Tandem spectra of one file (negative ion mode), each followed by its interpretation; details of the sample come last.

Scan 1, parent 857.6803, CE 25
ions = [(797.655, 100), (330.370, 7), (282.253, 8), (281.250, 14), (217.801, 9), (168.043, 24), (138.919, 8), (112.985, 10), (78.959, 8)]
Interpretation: sphingomyelin; SM 42:2;O2; C47H93N2O6P; [M+HCOO]-. Retention time: 15.2 min.
Fragment ions: 797.655 C46H90N2O6P- (C2H4O2 lost); 281.250 C18H33O2-; 168.043 C4H11NO4P-; 78.959 O3P-

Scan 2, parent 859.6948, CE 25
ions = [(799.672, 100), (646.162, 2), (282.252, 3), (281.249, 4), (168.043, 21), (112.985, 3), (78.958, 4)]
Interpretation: [M+HCOO]- of SM 42:1;O2, C47H95N2O6P (rule-based lipid annotation). Only the total of carbons and double bonds is known. Retention time: 15.0 min.
Fragment ions: 799.672 C46H92N2O6P- (C2H4O2 lost); 168.043 C4H11NO4P-

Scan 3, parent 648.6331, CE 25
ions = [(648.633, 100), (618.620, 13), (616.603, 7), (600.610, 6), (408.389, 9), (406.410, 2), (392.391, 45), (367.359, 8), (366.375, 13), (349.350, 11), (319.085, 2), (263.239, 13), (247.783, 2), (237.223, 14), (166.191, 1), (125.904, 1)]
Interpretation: C42H83NO3, [M-H]-: Cer 42:1;O2 or an isomer (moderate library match). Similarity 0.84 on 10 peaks. Retention time: 14.9 min.
Fragment ions: 648.633 precursor; 392.391 C26H50NO-; 367.359 C24H47O2-; 366.375 C24H48NO-; 263.239 C18H31O-; 237.223 C16H29O-

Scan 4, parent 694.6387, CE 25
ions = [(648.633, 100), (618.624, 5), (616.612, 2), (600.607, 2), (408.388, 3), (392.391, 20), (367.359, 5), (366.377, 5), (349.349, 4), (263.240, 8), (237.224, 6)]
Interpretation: Composition C43H84NO5-; not identified further. Likely class: Sphingolipids. Retention time: 15.0 min.
Fragment ions: 648.633 C42H82NO3- (CH2O2 lost); 392.391 C26H50NO-; 367.359 C24H47O2-; 349.349 C24H45O-; 263.240 C18H31O-; 237.224 C16H29O-

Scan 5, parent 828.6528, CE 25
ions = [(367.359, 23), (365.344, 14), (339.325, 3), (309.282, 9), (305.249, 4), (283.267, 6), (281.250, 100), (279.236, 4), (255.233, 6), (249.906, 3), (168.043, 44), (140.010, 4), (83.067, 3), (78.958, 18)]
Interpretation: Ion C47H91NO8P-, likely [M-H]- of C47H92NO8P; structure open. Likely class: Glycerophospholipids. Retention time: 15.0 min.
Fragment ions: 367.359 C24H47O2-; 365.344 C24H45O2-; 281.250 C18H33O2-; 168.043 C4H11NO4P-

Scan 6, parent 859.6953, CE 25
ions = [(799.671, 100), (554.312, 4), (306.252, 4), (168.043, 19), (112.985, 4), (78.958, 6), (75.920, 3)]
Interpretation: Level 3: SM 42:1;O2 | C47H95N2O6P | [M+HCOO]-. Retention time: 15.3 min.
Fragment ions: 799.671 C46H92N2O6P- (C2H4O2 lost); 168.043 C4H11NO4P-

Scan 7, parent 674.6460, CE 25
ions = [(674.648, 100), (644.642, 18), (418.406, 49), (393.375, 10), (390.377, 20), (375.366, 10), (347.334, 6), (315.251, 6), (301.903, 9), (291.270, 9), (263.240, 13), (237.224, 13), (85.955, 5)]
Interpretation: Ion C44H84NO3-, likely [M-H]- of C44H85NO3; structure open. Likely class: Sphingolipids. Retention time: 15.1 min.
Fragment ions: 674.648 precursor; 418.406 C28H52NO-; 393.375 C26H49O2-; 347.334 C24H43O-; 291.270 C20H35O-; 237.224 C16H29O-

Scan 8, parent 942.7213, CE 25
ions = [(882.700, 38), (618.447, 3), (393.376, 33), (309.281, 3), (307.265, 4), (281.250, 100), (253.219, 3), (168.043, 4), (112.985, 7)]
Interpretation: Lipid: PC 18:1_26:1 (C52H100NO8P, [M+HCOO]-). Retention time: 14.9 min.
Fragment ions: 882.700 C51H97NO8P- (C2H4O2 lost); 393.376 C26H49O2-; 307.265 C20H35O2-; 281.250 C18H33O2-

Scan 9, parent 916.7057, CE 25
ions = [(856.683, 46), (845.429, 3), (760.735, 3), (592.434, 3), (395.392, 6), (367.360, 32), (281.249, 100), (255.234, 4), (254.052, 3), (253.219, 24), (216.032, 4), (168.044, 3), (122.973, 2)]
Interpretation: Fragments are those of a phosphatidylcholine. Mass fits PC 18:1_24:0, C50H98NO8P, as [M+HCOO]-. Double-bond positions are not determined. Retention time: 15.1 min.
Fragment ions: 856.683 C49H95NO8P- (C2H4O2 lost); 367.360 C24H47O2-; 281.249 C18H33O2-; 253.219 C16H29O2-

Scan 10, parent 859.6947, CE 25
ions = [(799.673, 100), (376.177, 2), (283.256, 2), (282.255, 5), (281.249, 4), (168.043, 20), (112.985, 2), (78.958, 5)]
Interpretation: Fragments are those of a sphingomyelin. Mass fits SM 42:1;O2, C47H95N2O6P, as [M+HCOO]-. Sum composition; the individual chains are not resolved. Retention time: 14.9 min.
Fragment ions: 799.673 C46H92N2O6P- (C2H4O2 lost); 281.249 C18H33O2-; 168.043 C8H8O4-•

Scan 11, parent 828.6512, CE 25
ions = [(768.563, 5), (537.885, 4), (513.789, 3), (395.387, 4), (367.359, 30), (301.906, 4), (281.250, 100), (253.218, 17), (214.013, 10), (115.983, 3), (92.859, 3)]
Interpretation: Ion C47H91NO8P-, likely [M-H]- of C47H92NO8P; structure open. Likely class: Glycerophospholipids. Retention time: 15.2 min.
Fragment ions: 367.359 C24H47O2-; 281.250 C18H33O2-; 253.218 C16H29O2-; 214.013 C4H9NO7P-

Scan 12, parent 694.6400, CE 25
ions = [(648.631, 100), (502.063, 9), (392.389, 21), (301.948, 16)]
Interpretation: Composition C43H84NO5-; not identified further. Likely class: Sphingolipids. Retention time: 14.9 min.
Fragment ions: 648.631 C42H82NO3- (CH2O2 lost)

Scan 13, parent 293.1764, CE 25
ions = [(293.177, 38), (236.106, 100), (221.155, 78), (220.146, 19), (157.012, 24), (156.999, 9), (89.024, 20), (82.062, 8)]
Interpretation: Ion C17H25O4-, likely [M-H]- of C17H26O4; structure open. Retention time: 15.1 min.
Fragment ions: 293.177 precursor; 236.106 C13H16O4-•; 221.155 C14H21O2- (C3H4O2 lost)

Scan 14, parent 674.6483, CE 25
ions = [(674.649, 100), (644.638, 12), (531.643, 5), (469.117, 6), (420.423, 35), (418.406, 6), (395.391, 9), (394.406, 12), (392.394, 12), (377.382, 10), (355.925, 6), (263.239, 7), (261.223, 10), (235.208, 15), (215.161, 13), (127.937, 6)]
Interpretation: Ion C44H84NO3-, likely [M-H]- of C44H85NO3; structure open. Retention time: 15.3 min.
Fragment ions: 674.649 precursor; 644.638 C43H82NO2- (CH2O lost); 420.423 C28H54NO-; 418.406 C28H52NO-; 395.391 C26H51O2-; 394.406 C26H52NO-; 263.239 C18H31O-; 261.223 C18H29O-; 235.208 C16H27O-

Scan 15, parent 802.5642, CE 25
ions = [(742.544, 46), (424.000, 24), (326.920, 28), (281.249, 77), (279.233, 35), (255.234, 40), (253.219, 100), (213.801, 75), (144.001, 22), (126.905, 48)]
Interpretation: PC 34:2, C42H80NO8P, [M+HCOO]-; phosphatidylcholine by its class-specific fragments. Only the total of carbons and double bonds is known. Retention time: 15.3 min.
Fragment ions: 281.249 C18H33O2-; 279.233 C18H31O2-; 255.234 C16H31O2-; 253.219 C16H29O2-

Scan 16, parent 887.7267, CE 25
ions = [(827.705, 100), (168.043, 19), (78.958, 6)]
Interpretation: [M+HCOO]- of SM 44:1;O2, C49H99N2O6P. Retention time: 15.0 min.
Fragment ions: 827.705 C48H96N2O6P- (C2H4O2 lost); 168.043 C4H11NO4P-

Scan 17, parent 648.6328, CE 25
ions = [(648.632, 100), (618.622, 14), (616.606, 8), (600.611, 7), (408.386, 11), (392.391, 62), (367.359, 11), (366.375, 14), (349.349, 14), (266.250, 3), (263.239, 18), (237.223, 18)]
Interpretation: Cer 42:1;O2, C42H83NO3, [M-H]- (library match). Retention time: 15.1 min.
Fragment ions: 648.632 precursor; 408.386 C26H50NO2-; 392.391 C26H50NO-; 367.359 C24H47O2-; 366.375 C24H48NO-; 349.349 C24H45O-; 266.250 C17H32NO-; 263.239 C18H31O-; 237.223 C16H29O-

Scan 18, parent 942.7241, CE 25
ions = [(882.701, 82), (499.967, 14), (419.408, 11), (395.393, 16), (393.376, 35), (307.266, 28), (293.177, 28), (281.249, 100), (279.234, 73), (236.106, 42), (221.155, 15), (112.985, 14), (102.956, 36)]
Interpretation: Lipid: PC 44:2 (C52H100NO8P, [M+HCOO]-). Retention time: 15.1 min.
Fragment ions: 882.701 C51H97NO8P- (C2H4O2 lost); 393.376 C26H49O2-; 307.266 C20H35O2-; 293.177 C17H25O4-; 281.249 C18H33O2-; 279.234 C18H31O2-; 236.106 C9H19NO4P-; 221.155 C14H21O2-

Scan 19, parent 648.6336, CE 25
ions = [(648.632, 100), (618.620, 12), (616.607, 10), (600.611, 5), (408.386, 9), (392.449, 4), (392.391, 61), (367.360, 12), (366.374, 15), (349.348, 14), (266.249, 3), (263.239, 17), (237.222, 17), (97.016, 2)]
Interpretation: Tentative: Cer 42:1;O2 (C42H83NO3, [M-H]-). Belongs to ceramide. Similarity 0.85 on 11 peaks. Retention time: 15.3 min.
Fragment ions: 648.632 precursor; 408.386 C26H50NO2-; 392.391 C26H50NO-; 367.360 C24H47O2-; 366.374 C24H48NO-; 349.348 C24H45O-; 266.249 C17H32NO-; 263.239 C18H31O-; 237.222 C16H29O-

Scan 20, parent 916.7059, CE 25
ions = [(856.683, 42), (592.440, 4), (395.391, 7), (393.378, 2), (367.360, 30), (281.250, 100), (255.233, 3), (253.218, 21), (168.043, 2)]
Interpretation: Head-group and chain ions give phosphatidylcholine: PC 18:1_24:0, C50H98NO8P, [M+HCOO]-. Retention time: 15.0 min.
Fragment ions: 856.683 C49H95NO8P- (C2H4O2 lost); 395.391 C26H51O2-; 367.360 C24H47O2-; 281.250 C18H33O2-; 253.218 C16H29O2-

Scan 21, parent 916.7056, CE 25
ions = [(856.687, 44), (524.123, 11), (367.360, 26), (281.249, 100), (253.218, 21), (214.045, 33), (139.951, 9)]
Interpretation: Level 3: PC 18:1_24:0 | C50H98NO8P | [M+HCOO]-. Retention time: 15.3 min.
Fragment ions: 367.360 C24H47O2-; 281.249 C18H33O2-; 253.218 C16H29O2-

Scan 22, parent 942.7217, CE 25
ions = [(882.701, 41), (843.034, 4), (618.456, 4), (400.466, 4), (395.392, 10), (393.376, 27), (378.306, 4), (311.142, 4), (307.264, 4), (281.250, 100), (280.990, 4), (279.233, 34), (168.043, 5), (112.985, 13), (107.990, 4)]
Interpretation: Level 3: PC 44:2 | C52H100NO8P | [M+HCOO]-. Retention time: 15.0 min.
Fragment ions: 882.701 C51H97NO8P- (C2H4O2 lost); 395.392 C26H51O2-; 393.376 C26H49O2-; 307.264 C20H35O2-; 281.250 C18H33O2-; 279.233 C18H31O2-; 168.043 C4H11NO4P-

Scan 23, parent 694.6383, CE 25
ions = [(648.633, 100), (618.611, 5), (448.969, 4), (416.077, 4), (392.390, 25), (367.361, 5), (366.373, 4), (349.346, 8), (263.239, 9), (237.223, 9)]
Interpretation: Composition C43H84NO5-; not identified further. Likely class: Sphingolipids. Retention time: 15.2 min.
Fragment ions: 648.633 C42H82NO3- (CH2O2 lost); 392.390 C26H50NO-; 263.239 C18H31O-; 237.223 C16H29O-

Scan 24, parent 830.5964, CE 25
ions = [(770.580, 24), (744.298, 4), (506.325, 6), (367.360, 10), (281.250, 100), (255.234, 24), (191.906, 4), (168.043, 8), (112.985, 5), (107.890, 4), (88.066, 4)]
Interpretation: Ion C45H85NO10P-, likely [M+HCOO]- of C44H84NO8P; structure open. Likely class: Glycerophospholipids. Retention time: 14.9 min.
Fragment ions: 367.360 C24H47O2-; 281.250 C18H33O2-; 255.234 C16H31O2-

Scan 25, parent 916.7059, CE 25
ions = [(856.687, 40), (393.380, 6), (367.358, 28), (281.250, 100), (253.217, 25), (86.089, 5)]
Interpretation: [M+HCOO]- of PC 18:1_24:0, C50H98NO8P (rule-based lipid annotation). Retention time: 15.2 min.
Fragment ions: 367.358 C24H47O2-; 281.250 C18H33O2-; 253.217 C16H29O2-

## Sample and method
Organism or sample type: Homo sapiens
Mass spectrometer: ABI Sciex 6600 TripleTOF
Strain: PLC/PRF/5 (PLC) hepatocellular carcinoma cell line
Material: Cultured cells
Genotype: circLARP2 knockout
This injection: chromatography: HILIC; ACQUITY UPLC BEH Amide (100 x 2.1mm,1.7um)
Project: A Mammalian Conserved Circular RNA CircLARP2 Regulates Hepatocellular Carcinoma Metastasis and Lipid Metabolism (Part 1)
